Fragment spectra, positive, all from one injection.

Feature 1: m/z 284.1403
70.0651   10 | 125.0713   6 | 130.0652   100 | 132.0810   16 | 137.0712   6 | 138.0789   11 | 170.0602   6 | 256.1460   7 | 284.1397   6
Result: Formula C16H17N3O2, ion [M+H]+. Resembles cyclo(L-Trp-L-Pro) (O=C1NC(Cc2c[nH]c3ccccc23)C(=O)N2CCCC12) but not peak for peak; possibly an isomer. Retention time: 105 s.
Annotated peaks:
70.0651 = C4H8N+
125.0713 = C6H9N2O+ (C10H9NO lost)
130.0652 = C9H8N+ (C7H10N2O2 lost)
132.0810 = C9H10N+ (C7H8N2O2 lost)
170.0602 = C11H8NO+ (C5H10N2O lost)
284.1397 = C16H18N3O2+ (precursor)

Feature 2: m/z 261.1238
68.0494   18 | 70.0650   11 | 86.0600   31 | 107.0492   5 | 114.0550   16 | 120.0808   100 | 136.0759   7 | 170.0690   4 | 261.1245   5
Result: Ion C14H17N2O3+, likely [M+H]+ of C14H16N2O3; structure open. Likely class: Carboxylic acids and derivatives. Retention time: 107 s.
Annotated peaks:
68.0494 = C4H6N+ (C10H11NO3 lost)
70.0650 = C4H8N+ (C10H9NO3 lost)
86.0600 = C4H8NO+ (C10H9NO2 lost)
107.0492 = C7H7O+ (C7H10N2O2 lost)
114.0550 = C5H8NO2+ (C9H9NO lost)
120.0808 = C8H10N+ (C6H7NO3 lost)
136.0759 = C8H10NO+ (C6H7NO2 lost)
261.1245 = C14H17N2O3+ (precursor)
Structure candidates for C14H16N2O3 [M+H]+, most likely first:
cyclo(Phe-4-Hyp), O=C1C(Cc2ccccc2)N=C(O)C2CC(O)CN12, p=30%
cyclo(tyrosyl-prolyl), O=C1NC(Cc2ccc(O)cc2)C(=O)N2CCCC12, p=27%
cyclo(-L-Phe-D-6-Hyp), O=C1C(Cc2ccccc2)N=C(O)C2(O)CCCN12, p=9%
O=C1NC(Cc2ccccc2)C(=O)N2CCC(O)C12, p=3%
not listed, p=31%

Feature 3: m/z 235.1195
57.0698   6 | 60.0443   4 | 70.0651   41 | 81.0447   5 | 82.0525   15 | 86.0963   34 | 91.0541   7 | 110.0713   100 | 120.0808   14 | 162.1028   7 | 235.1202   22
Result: C11H14N4O2, [M+H]+: Cyclo(his-pro) or an isomer (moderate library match). N12CCCC1C(=O)NC(Cc1cnc[nH]1)C2=O. Belongs to Organic acids and derivatives / Carboxylic acids and derivatives. Retention time: 101 s.
Annotated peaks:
70.0651 = C4H8N+ (C7H7N3O2 lost)
81.0447 = C4H5N2+ (C7H10N2O2 lost)
110.0713 = C5H8N3+ (C6H7NO2 lost)
162.1028 = C9H12N3+ (C2H3NO2 lost)
235.1202 = C11H15N4O2+ (precursor)

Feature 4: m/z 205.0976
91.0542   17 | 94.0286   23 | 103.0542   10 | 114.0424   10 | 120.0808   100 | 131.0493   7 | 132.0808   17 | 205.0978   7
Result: The ion is C11H13N2O2+. Likely class: Carboxylic acids and derivatives. Retention time: 115 s.
Annotated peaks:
91.0542 = C7H7+ (C4H6N2O2 lost)
94.0286 = C5H4NO+ (C6H9NO lost)
103.0542 = C8H7+ (C3H6N2O2 lost)
120.0808 = C8H10N+ (C3H3NO2 lost)
131.0493 = C9H7O+ (C2H6N2O lost)
132.0808 = C9H10N+ (C2H3NO2 lost)
205.0978 = C11H13N2O2+ (precursor)

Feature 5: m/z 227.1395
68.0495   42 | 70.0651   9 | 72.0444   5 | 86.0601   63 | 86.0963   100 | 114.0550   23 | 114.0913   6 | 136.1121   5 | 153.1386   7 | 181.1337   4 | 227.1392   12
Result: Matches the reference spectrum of cyclo(L-Leu-L-4-Hyp). Formula C11H18N2O3, ion [M+H]+, structure CC(C)CC1NC(=O)C2CC(O)CN2C1=O. Regioisomers cannot be ruled out by MS2. Retention time: 98 s.
Annotated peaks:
68.0495 = C4H6N+ (C7H13NO3 lost)
86.0601 = C4H8NO+ (C7H11NO2 lost)
86.0963 = C5H12N+ (C6H7NO3 lost)
114.0550 = C5H8NO2+ (C6H11NO lost)
114.0913 = C6H12NO+ (C5H7NO2 lost)
136.1121 = C9H14N+ (C2H5NO3 lost)
153.1386 = C9H17N2+ (C2H2O3 lost)
181.1337 = C10H17N2O+ (CH2O2 lost)
227.1392 = C11H19N2O3+ (precursor)

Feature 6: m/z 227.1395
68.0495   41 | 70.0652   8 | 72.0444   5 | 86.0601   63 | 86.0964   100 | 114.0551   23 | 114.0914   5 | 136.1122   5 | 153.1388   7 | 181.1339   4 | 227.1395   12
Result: Level 3: C11H18N2O3 | [M+H]+ | cyclo(L-Leu-L-4-Hyp) or isomer | CC(C)CC1NC(=O)C2CC(O)CN2C1=O. Class: Carboxylic acids and derivatives. Retention time: 102 s.
Annotated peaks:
68.0495 = C4H6N+ (C7H13NO3 lost)
86.0601 = C4H8NO+ (C7H11NO2 lost)
86.0964 = C5H12N+ (C6H7NO3 lost)
114.0551 = C5H8NO2+ (C6H11NO lost)
114.0914 = C6H12NO+ (C5H7NO2 lost)
136.1122 = C9H14N+ (C2H5NO3 lost)
153.1388 = C9H17N2+ (C2H2O3 lost)
181.1339 = C10H17N2O+ (CH2O2 lost)
227.1395 = C11H19N2O3+ (precursor)

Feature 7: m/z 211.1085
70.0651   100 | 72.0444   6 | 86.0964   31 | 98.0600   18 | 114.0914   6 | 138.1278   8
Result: Ion C10H15N2O3+, likely [M+H]+ of C10H14N2O3; structure open. Retention time: 95 s.
Annotated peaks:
70.0651 = C4H8N+ (C6H7NO3 lost)
72.0444 = C3H6NO+ (C7H9NO2 lost)
86.0964 = C5H12N+ (C5H3NO3 lost)
98.0600 = C5H8NO+ (C5H7NO2 lost)
114.0914 = C6H12NO+ (C4H3NO2 lost)
Structure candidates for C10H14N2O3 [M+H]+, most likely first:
Cyclic-Pro-hyp, O=C1C2CC(O)CN2C(=O)C2CCCN12, p=35%
not listed, p=65%

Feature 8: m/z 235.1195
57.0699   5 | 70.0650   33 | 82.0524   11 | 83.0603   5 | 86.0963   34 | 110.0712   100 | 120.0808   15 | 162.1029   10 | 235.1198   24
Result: Level 3: C11H14N4O2 | [M+H]+ | Cyclo(his-pro) or isomer | C1CC2C(=O)NC(Cc3cnc[nH]3)C(=O)N2C1. Retention time: 96 s.
Annotated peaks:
70.0650 = C4H8N+ (C7H7N3O2 lost)
83.0603 = C4H7N2+ (C7H8N2O2 lost)
110.0712 = C5H8N3+ (C6H7NO2 lost)
162.1029 = C9H12N3+ (C2H3NO2 lost)
235.1198 = C11H15N4O2+ (precursor)

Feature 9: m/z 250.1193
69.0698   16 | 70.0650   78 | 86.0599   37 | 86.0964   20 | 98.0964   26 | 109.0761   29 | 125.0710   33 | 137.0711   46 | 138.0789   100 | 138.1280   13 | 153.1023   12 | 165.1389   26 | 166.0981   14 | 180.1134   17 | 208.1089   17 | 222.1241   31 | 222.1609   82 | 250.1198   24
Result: The ion is C12H16N3O3+. This ion alone may not settle the call. Retention time: 116 s.
Annotated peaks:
69.0698 = C5H9+ (C7H7N3O3 lost)
70.0650 = C4H8N+ (C8H8N2O3 lost)
86.0599 = C4H8NO+ (C8H8N2O2 lost)
86.0964 = C5H12N+ (C7H4N2O3 lost)
98.0964 = C6H12N+ (C6H4N2O3 lost)
109.0761 = C6H9N2+ (C6H7NO3 lost)
125.0710 = C6H9N2O+ (C6H7NO2 lost)
137.0711 = C7H9N2O+ (C5H7NO2 lost)
138.0789 = C7H10N2O+•
138.1280 = C9H16N+ (C3N2O3 lost)
153.1023 = C8H13N2O+ (C4H3NO2 lost)
166.0981 = C8H12N3O+ (C4H4O2 lost)
180.1134 = C9H14N3O+ (C3H2O2 lost)
208.1089 = C10H14N3O2+ (C2H2O lost)
222.1241 = C11H16N3O2+ (CO lost)
250.1198 = C12H16N3O3+ (precursor)

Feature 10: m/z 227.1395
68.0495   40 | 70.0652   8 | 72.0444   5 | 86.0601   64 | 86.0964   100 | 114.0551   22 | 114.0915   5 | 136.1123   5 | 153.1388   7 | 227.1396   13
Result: Tentative: cyclo(L-Leu-L-4-Hyp) (C11H18N2O3, [M+H]+), CC(C)CC1NC(=O)C2CC(O)CN2C1=O, or a close isomer. Retention time: 122 s.
Annotated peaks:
68.0495 = C4H6N+ (C7H13NO3 lost)
70.0652 = C4H8N+ (C7H11NO3 lost)
72.0444 = C3H6NO+ (C8H13NO2 lost)
86.0601 = C4H8NO+ (C7H11NO2 lost)
86.0964 = C5H12N+ (C6H7NO3 lost)
114.0551 = C5H8NO2+ (C6H11NO lost)
114.0915 = C6H12NO+ (C5H7NO2 lost)
136.1123 = C9H14N+ (C2H5NO3 lost)
153.1388 = C9H17N2+ (C2H2O3 lost)
227.1396 = C11H19N2O3+ (precursor)

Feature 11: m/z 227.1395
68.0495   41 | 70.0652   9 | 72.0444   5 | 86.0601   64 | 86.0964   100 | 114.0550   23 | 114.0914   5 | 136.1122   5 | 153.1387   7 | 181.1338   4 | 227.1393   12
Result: Level 2: cyclo(L-Leu-L-4-Hyp) | C11H18N2O3 | [M+H]+ | CC(C)CC1NC(=O)C2CC(O)CN2C1=O Regioisomers cannot be ruled out by MS2. Class: Organic acids and derivatives > Carboxylic acids and derivatives. Retention time: 106 s.
Annotated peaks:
68.0495 = C4H6N+ (C7H13NO3 lost)
86.0601 = C4H8NO+ (C7H11NO2 lost)
86.0964 = C5H12N+ (C6H7NO3 lost)
114.0550 = C5H8NO2+ (C6H11NO lost)
114.0914 = C6H12NO+ (C5H7NO2 lost)
136.1122 = C9H14N+ (C2H5NO3 lost)
153.1387 = C9H17N2+ (C2H2O3 lost)
181.1338 = C10H17N2O+ (CH2O2 lost)
227.1393 = C11H19N2O3+ (precursor)

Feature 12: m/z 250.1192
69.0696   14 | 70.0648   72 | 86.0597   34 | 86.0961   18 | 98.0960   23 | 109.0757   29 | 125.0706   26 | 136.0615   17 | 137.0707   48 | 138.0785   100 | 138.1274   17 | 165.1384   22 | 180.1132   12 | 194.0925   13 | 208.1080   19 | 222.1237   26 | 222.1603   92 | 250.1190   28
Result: The ion is C12H16N3O3+. This ion alone may not settle the call. Retention time: 96 s.
Annotated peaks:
69.0696 = C5H9+ (C7H7N3O3 lost)
70.0648 = C4H8N+ (C8H8N2O3 lost)
86.0597 = C4H8NO+ (C8H8N2O2 lost)
86.0961 = C5H12N+ (C7H4N2O3 lost)
98.0960 = C6H12N+ (C6H4N2O3 lost)
109.0757 = C6H9N2+ (C6H7NO3 lost)
125.0706 = C6H9N2O+ (C6H7NO2 lost)
137.0707 = C7H9N2O+ (C5H7NO2 lost)
138.0785 = C7H10N2O+•
138.1274 = C9H16N+ (C3N2O3 lost)
180.1132 = C9H14N3O+ (C3H2O2 lost)
194.0925 = C9H12N3O2+ (C3H4O lost)
208.1080 = C10H14N3O2+ (C2H2O lost)
222.1237 = C11H16N3O2+ (CO lost)
250.1190 = C12H16N3O3+ (precursor)

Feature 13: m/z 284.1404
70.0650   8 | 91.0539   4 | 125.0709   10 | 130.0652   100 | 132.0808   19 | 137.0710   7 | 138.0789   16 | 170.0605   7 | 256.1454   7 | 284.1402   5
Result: C16H17N3O2, [M+H]+: cyclo(L-Trp-L-Pro) or an isomer (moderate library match). O=C1NC(Cc2c[nH]c3ccccc23)C(=O)N2CCCC12. Class: Organic acids and derivatives / Carboxylic acids and derivatives. Retention time: 111 s.
Annotated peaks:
70.0650 = C4H8N+
125.0709 = C6H9N2O+ (C10H9NO lost)
130.0652 = C9H8N+ (C7H10N2O2 lost)
132.0808 = C9H10N+ (C7H8N2O2 lost)
170.0605 = C11H8NO+ (C5H10N2O lost)
284.1402 = C16H18N3O2+ (precursor)

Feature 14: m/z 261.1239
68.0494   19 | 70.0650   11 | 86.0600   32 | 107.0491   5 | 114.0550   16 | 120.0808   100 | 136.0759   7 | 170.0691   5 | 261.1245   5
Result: Ion C14H17N2O3+, likely [M+H]+ of C14H16N2O3; structure open. Retention time: 112 s.
Annotated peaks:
68.0494 = C4H6N+ (C10H11NO3 lost)
70.0650 = C4H8N+ (C10H9NO3 lost)
86.0600 = C4H8NO+ (C10H9NO2 lost)
107.0491 = C7H7O+ (C7H10N2O2 lost)
114.0550 = C5H8NO2+ (C9H9NO lost)
120.0808 = C8H10N+ (C6H7NO3 lost)
136.0759 = C8H10NO+ (C6H7NO2 lost)
261.1245 = C14H17N2O3+ (precursor)
Structure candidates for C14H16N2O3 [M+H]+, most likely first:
cyclo(Phe-4-Hyp), O=C1C(Cc2ccccc2)N=C(O)C2CC(O)CN12, p=30%
cyclo(tyrosyl-prolyl), O=C1NC(Cc2ccc(O)cc2)C(=O)N2CCCC12, p=27%
cyclo(-L-Phe-D-6-Hyp), O=C1C(Cc2ccccc2)N=C(O)C2(O)CCCN12, p=9%
O=C1NC(Cc2ccccc2)C(=O)N2CCC(O)C12, p=3%
not listed, p=31%

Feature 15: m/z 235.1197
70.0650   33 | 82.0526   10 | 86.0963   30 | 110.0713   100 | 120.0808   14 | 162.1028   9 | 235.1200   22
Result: Formula C11H14N4O2, ion [M+H]+. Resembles Cyclo(his-pro) (O=C1NC(Cc2cnc[nH]2)C(=O)N2CCCC12) but not peak for peak; possibly an isomer. Retention time: 116 s.
Annotated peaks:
70.0650 = C4H8N+ (C7H7N3O2 lost)
110.0713 = C5H8N3+ (C6H7NO2 lost)
162.1028 = C9H12N3+ (C2H3NO2 lost)
235.1200 = C11H15N4O2+ (precursor)

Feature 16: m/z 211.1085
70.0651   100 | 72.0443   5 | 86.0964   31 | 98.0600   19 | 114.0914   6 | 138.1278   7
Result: Ion C10H15N2O3+, likely [M+H]+ of C10H14N2O3; structure open. Retention time: 112 s.
Annotated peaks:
70.0651 = C4H8N+ (C6H7NO3 lost)
72.0443 = C3H6NO+ (C7H9NO2 lost)
86.0964 = C5H12N+ (C5H3NO3 lost)
98.0600 = C5H8NO+ (C5H7NO2 lost)
114.0914 = C6H12NO+ (C4H3NO2 lost)
Structure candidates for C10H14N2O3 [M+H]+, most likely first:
Cyclic-Pro-hyp, O=C1C2CC(O)CN2C(=O)C2CCCN12, p=35%
not listed, p=65%

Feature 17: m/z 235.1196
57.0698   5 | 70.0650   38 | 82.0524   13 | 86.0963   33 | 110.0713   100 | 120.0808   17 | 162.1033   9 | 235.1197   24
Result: Tentative: Cyclo(his-pro) (C11H14N4O2, [M+H]+), O=C1NC(Cc2cnc[nH]2)C(=O)N2CCCC12, or a close isomer. (Carboxylic acids and derivatives). Retention time: 122 s.
Annotated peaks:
70.0650 = C4H8N+ (C7H7N3O2 lost)
110.0713 = C5H8N3+ (C6H7NO2 lost)
162.1033 = C9H12N3+ (C2H3NO2 lost)
235.1197 = C11H15N4O2+ (precursor)

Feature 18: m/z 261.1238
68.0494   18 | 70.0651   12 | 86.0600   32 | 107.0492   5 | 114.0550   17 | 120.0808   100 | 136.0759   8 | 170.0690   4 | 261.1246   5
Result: Ion C14H17N2O3+, likely [M+H]+ of C14H16N2O3; structure open. Likely class: Carboxylic acids and derivatives. Retention time: 122 s.
Annotated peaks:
68.0494 = C4H6N+ (C10H11NO3 lost)
70.0651 = C4H8N+ (C10H9NO3 lost)
86.0600 = C4H8NO+ (C10H9NO2 lost)
107.0492 = C7H7O+ (C7H10N2O2 lost)
114.0550 = C5H8NO2+ (C9H9NO lost)
120.0808 = C8H10N+ (C6H7NO3 lost)
136.0759 = C8H10NO+ (C6H7NO2 lost)
261.1246 = C14H17N2O3+ (precursor)
Structure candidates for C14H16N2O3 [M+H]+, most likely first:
cyclo(Phe-4-Hyp), O=C1C(Cc2ccccc2)N=C(O)C2CC(O)CN12, p=30%
cyclo(tyrosyl-prolyl), O=C1NC(Cc2ccc(O)cc2)C(=O)N2CCCC12, p=27%
cyclo(-L-Phe-D-6-Hyp), O=C1C(Cc2ccccc2)N=C(O)C2(O)CCCN12, p=9%
O=C1NC(Cc2ccccc2)C(=O)N2CCC(O)C12, p=3%
not listed, p=31%

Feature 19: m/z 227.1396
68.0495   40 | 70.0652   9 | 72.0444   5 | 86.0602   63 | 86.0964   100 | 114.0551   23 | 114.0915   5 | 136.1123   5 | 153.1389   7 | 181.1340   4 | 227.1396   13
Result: C11H18N2O3, [M+H]+: cyclo(L-Leu-L-4-Hyp) or an isomer (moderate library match). CC(C)CC1NC(=O)C2CC(O)CN2C1=O. Belongs to Carboxylic acids and derivatives. Retention time: 112 s.
Annotated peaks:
68.0495 = C4H6N+ (C7H13NO3 lost)
86.0602 = C4H8NO+ (C7H11NO2 lost)
86.0964 = C5H12N+ (C6H7NO3 lost)
114.0551 = C5H8NO2+ (C6H11NO lost)
114.0915 = C6H12NO+ (C5H7NO2 lost)
136.1123 = C9H14N+ (C2H5NO3 lost)
153.1389 = C9H17N2+ (C2H2O3 lost)
181.1340 = C10H17N2O+ (CH2O2 lost)
227.1396 = C11H19N2O3+ (precursor)

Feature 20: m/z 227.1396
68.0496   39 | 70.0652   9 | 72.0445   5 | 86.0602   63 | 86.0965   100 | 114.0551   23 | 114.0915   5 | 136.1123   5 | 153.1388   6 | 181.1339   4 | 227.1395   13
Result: C11H18N2O3, seen as [M+H]+. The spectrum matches cyclo(L-Leu-L-4-Hyp), C(C(C)C)C1NC(=O)C2CC(O)CN2C1=O (MSI level 2). Regioisomers cannot be ruled out by MS2. Retention time: 95 s.
Annotated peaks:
68.0496 = C4H6N+ (C7H13NO3 lost)
86.0602 = C4H8NO+ (C7H11NO2 lost)
86.0965 = C5H12N+ (C6H7NO3 lost)
114.0551 = C5H8NO2+ (C6H11NO lost)
114.0915 = C6H12NO+ (C5H7NO2 lost)
136.1123 = C9H14N+ (C2H5NO3 lost)
153.1388 = C9H17N2+ (C2H2O3 lost)
181.1339 = C10H17N2O+ (CH2O2 lost)
227.1395 = C11H19N2O3+ (precursor)

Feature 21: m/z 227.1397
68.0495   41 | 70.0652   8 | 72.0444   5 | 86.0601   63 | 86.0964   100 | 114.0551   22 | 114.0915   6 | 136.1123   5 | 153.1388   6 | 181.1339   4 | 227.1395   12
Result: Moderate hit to cyclo(L-Leu-L-4-Hyp), CC(C)CC1NC(=O)C2CC(O)CN2C1=O; C11H18N2O3 as [M+H]+. The formula is firmer than the structure. Retention time: 91 s.
Annotated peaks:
68.0495 = C4H6N+ (C7H13NO3 lost)
70.0652 = C4H8N+ (C7H11NO3 lost)
72.0444 = C3H6NO+ (C8H13NO2 lost)
86.0601 = C4H8NO+ (C7H11NO2 lost)
86.0964 = C5H12N+ (C6H7NO3 lost)
114.0551 = C5H8NO2+ (C6H11NO lost)
114.0915 = C6H12NO+ (C5H7NO2 lost)
136.1123 = C9H14N+ (C2H5NO3 lost)
153.1388 = C9H17N2+ (C2H2O3 lost)
181.1339 = C10H17N2O+ (CH2O2 lost)
227.1395 = C11H19N2O3+ (precursor)

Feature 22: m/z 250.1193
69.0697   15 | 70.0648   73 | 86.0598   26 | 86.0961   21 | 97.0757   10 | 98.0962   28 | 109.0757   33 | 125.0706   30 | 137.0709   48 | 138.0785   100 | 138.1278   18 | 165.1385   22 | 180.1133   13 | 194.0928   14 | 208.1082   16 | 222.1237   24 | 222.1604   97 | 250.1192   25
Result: The ion is C12H16N3O3+. This ion alone may not settle the call. Retention time: 121 s.
Annotated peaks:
69.0697 = C5H9+ (C7H7N3O3 lost)
70.0648 = C4H8N+ (C8H8N2O3 lost)
86.0598 = C4H8NO+ (C8H8N2O2 lost)
86.0961 = C5H12N+ (C7H4N2O3 lost)
97.0757 = C5H9N2+ (C7H7NO3 lost)
98.0962 = C6H12N+ (C6H4N2O3 lost)
109.0757 = C6H9N2+ (C6H7NO3 lost)
125.0706 = C6H9N2O+ (C6H7NO2 lost)
137.0709 = C7H9N2O+ (C5H7NO2 lost)
138.0785 = C7H10N2O+•
138.1278 = C9H16N+ (C3N2O3 lost)
180.1133 = C9H14N3O+ (C3H2O2 lost)
194.0928 = C9H12N3O2+ (C3H4O lost)
208.1082 = C10H14N3O2+ (C2H2O lost)
222.1237 = C11H16N3O2+ (CO lost)
250.1192 = C12H16N3O3+ (precursor)

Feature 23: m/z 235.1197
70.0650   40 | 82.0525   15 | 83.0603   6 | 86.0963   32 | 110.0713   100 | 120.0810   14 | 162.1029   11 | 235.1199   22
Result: Tentative: Cyclo(his-pro) (C11H14N4O2, [M+H]+), c1ncc(CC2NC(=O)C3CCCN3C2=O)[nH]1, or a close isomer. Compound class: Carboxylic acids and derivatives. Retention time: 92 s.
Annotated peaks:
70.0650 = C4H8N+ (C7H7N3O2 lost)
83.0603 = C4H7N2+ (C7H8N2O2 lost)
110.0713 = C5H8N3+ (C6H7NO2 lost)
162.1029 = C9H12N3+ (C2H3NO2 lost)
235.1199 = C11H15N4O2+ (precursor)

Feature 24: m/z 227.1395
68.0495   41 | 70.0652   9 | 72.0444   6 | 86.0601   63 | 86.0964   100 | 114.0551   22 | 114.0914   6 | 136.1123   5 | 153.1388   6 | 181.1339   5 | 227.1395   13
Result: [M+H]+ of C11H18N2O3. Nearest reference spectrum cyclo(L-Leu-L-4-Hyp), CC(C)CC1NC(=O)C2CC(O)CN2C1=O; the fit is partial, so an isomer is as likely. Belongs to Organic acids and derivatives / Carboxylic acids and derivatives. Retention time: 118 s.
Annotated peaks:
68.0495 = C4H6N+ (C7H13NO3 lost)
70.0652 = C4H8N+ (C7H11NO3 lost)
72.0444 = C3H6NO+ (C8H13NO2 lost)
86.0601 = C4H8NO+ (C7H11NO2 lost)
86.0964 = C5H12N+ (C6H7NO3 lost)
114.0551 = C5H8NO2+ (C6H11NO lost)
114.0914 = C6H12NO+ (C5H7NO2 lost)
136.1123 = C9H14N+ (C2H5NO3 lost)
153.1388 = C9H17N2+ (C2H2O3 lost)
181.1339 = C10H17N2O+ (CH2O2 lost)
227.1395 = C11H19N2O3+ (precursor)

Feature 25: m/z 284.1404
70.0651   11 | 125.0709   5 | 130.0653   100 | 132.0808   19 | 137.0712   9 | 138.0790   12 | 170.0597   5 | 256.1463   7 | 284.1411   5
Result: C16H17N3O2, [M+H]+: cyclo(L-Trp-L-Pro) or an isomer (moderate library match). O=C1NC(Cc2c[nH]c3ccccc23)C(=O)N2CCCC12. (Carboxylic acids and derivatives). Retention time: 119 s.
Annotated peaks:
70.0651 = C4H8N+
125.0709 = C6H9N2O+ (C10H9NO lost)
130.0653 = C9H8N+ (C7H10N2O2 lost)
132.0808 = C9H10N+ (C7H8N2O2 lost)
170.0597 = C11H8NO+ (C5H10N2O lost)
284.1411 = C16H18N3O2+ (precursor)

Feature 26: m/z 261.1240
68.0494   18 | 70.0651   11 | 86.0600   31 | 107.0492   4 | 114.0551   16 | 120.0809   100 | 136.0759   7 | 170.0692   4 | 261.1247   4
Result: Ion C14H17N2O3+, likely [M+H]+ of C14H16N2O3; structure open. Likely class: Carboxylic acids and derivatives. Retention time: 98 s.
Annotated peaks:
68.0494 = C4H6N+ (C10H11NO3 lost)
70.0651 = C4H8N+ (C10H9NO3 lost)
86.0600 = C4H8NO+ (C10H9NO2 lost)
107.0492 = C7H7O+ (C7H10N2O2 lost)
114.0551 = C5H8NO2+ (C9H9NO lost)
120.0809 = C8H10N+ (C6H7NO3 lost)
136.0759 = C8H10NO+ (C6H7NO2 lost)
261.1247 = C14H17N2O3+ (precursor)
Structure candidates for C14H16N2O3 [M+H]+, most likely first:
cyclo(Phe-4-Hyp), O=C1C(Cc2ccccc2)N=C(O)C2CC(O)CN12, p=30%
cyclo(tyrosyl-prolyl), O=C1NC(Cc2ccc(O)cc2)C(=O)N2CCCC12, p=27%
cyclo(-L-Phe-D-6-Hyp), O=C1C(Cc2ccccc2)N=C(O)C2(O)CCCN12, p=9%
O=C1NC(Cc2ccccc2)C(=O)N2CCC(O)C12, p=3%
not listed, p=31%

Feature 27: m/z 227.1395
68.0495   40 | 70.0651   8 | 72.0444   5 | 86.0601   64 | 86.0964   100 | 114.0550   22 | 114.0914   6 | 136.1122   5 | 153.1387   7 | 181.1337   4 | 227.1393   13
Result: Tentative: cyclo(L-Leu-L-4-Hyp) (C11H18N2O3, [M+H]+), CC(C)CC1NC(=O)C2CC(O)CN2C1=O, or a close isomer. Retention time: 115 s.
Annotated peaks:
68.0495 = C4H6N+ (C7H13NO3 lost)
86.0601 = C4H8NO+ (C7H11NO2 lost)
86.0964 = C5H12N+ (C6H7NO3 lost)
114.0550 = C5H8NO2+ (C6H11NO lost)
114.0914 = C6H12NO+ (C5H7NO2 lost)
136.1122 = C9H14N+ (C2H5NO3 lost)
153.1387 = C9H17N2+ (C2H2O3 lost)
181.1337 = C10H17N2O+ (CH2O2 lost)
227.1393 = C11H19N2O3+ (precursor)

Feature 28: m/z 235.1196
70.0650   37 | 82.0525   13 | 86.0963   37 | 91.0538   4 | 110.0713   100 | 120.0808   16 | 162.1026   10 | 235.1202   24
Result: Tentative: Cyclo(his-pro) (C11H14N4O2, [M+H]+), O=C1NC(Cc2cnc[nH]2)C(=O)N2CCCC12, or a close isomer. Retention time: 108 s.
Annotated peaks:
70.0650 = C4H8N+ (C7H7N3O2 lost)
110.0713 = C5H8N3+ (C6H7NO2 lost)
162.1026 = C9H12N3+ (C2H3NO2 lost)
235.1202 = C11H15N4O2+ (precursor)

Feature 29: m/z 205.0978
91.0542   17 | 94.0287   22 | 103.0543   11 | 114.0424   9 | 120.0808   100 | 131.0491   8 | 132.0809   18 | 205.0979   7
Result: Ion C11H13N2O2+, likely [M+H]+ of C11H12N2O2; structure open. Likely class: Carboxylic acids and derivatives. Retention time: 98 s.
Annotated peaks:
91.0542 = C7H7+ (C4H6N2O2 lost)
94.0287 = C5H4NO+ (C6H9NO lost)
103.0543 = C8H7+ (C3H6N2O2 lost)
120.0808 = C8H10N+ (C3H3NO2 lost)
131.0491 = C9H7O+ (C2H6N2O lost)
132.0809 = C9H10N+ (C2H3NO2 lost)
205.0979 = C11H13N2O2+ (precursor)
Structure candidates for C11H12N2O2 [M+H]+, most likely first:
O=C1CNC(=O)C(Cc2ccccc2)N1, p=43%
not listed, p=57%

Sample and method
Mass spectrometer: Orbitrap ID-X
Study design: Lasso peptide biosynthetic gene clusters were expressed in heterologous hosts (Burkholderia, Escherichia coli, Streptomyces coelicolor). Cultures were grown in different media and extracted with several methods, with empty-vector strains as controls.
Method: Orbitrap ID-X LC-MS/MS
Run type: blank
Study: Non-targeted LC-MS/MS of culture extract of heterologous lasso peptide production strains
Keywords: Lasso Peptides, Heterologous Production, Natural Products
